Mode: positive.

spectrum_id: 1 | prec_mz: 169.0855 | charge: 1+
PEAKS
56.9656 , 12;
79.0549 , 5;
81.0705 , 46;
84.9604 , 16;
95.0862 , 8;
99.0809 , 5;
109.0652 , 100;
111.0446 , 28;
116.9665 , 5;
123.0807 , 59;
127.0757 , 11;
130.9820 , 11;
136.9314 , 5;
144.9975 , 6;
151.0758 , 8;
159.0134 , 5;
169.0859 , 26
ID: C9H13O3+; most likely C9H12O3 as [M+H]+. No structure assigned. Estimated probability 0.90.
Peaks: 169.0859 precursor | 151.0758 C9H11O2+ (H2O lost) | 127.0757 C7H11O2+ (C2H2O lost) | 123.0807 C8H11O+ (CH2O2 lost) | 111.0446 C6H7O2+ (C3H6O lost) | 109.0652 C7H9O+ (C2H4O2 lost) | 99.0809 C6H11O+ (C3H2O2 lost) | 95.0862 C7H11+ (C2H2O3 lost) | 81.0705 C6H9+ (C3H4O3 lost) | 79.0549 C6H7+ (C3H6O3 lost)
Possible structures for C9H12O3 [M+H]+ (probability): 3-methyl-2-(3-oxobutyl)-2H-furan-5-one, CC(=O)CCC1OC(=O)C=C1C (18%) | 3,5-dimethyl-5-(2-oxopropyl)furan-2-one, CC(=O)CC1(C)C=C(C)C(=O)O1 (14%) | CC(=O)CCC1=C(C)COC1=O (in silico) (7%) | CC(=O)CC1OC(=O)C(C)=C1C (in silico) (3%) | not listed (58%)

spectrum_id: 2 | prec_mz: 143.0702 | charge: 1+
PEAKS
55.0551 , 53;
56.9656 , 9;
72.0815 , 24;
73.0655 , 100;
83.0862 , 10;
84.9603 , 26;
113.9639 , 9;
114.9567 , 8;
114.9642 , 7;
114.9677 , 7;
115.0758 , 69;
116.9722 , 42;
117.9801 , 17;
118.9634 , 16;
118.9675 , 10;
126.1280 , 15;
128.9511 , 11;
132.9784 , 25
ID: Ion formula C7H11O3+; adduct and structure open. Estimated probability 1.00.
Peaks: 115.0758 C6H11O2+ (CO lost) | 73.0655 C4H9O+ (C3H2O2 lost) | 55.0551 C4H7+ (C3H4O3 lost)

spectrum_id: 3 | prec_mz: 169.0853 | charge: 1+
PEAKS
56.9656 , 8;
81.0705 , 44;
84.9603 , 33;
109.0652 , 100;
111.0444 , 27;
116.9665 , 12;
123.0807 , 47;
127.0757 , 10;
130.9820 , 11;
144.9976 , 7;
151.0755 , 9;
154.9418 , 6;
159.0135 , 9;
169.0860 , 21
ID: C9H13O3+; most likely C9H12O3 as [M+H]+. No structure assigned. Estimated probability 0.90.
Peaks: 169.0860 precursor | 151.0755 C9H11O2+ (H2O lost) | 127.0757 C7H11O2+ (C2H2O lost) | 123.0807 C8H11O+ (CH2O2 lost) | 111.0444 C6H7O2+ (C3H6O lost) | 109.0652 C7H9O+ (C2H4O2 lost) | 81.0705 C6H9+ (C3H4O3 lost)
Possible structures for C9H12O3 [M+H]+ (probability): 3-methyl-2-(3-oxobutyl)-2H-furan-5-one, CC(=O)CCC1OC(=O)C=C1C (18%) | 3,5-dimethyl-5-(2-oxopropyl)furan-2-one, CC(=O)CC1(C)C=C(C)C(=O)O1 (14%) | CC(=O)CCC1=C(C)COC1=O (in silico) (7%) | CC(=O)CC1OC(=O)C(C)=C1C (in silico) (3%) | not listed (58%)

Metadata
Mass spectrometer: Q Exactive
Preparation in this study: Chemical standards in a 96-well plate analysed by LC-MS/MS on a Q Exactive, positive mode.
Run type: standard
Method: positive mode, Q Exactive
Material: chemical standard
Study: MSMS-Chooser - GNPS00004
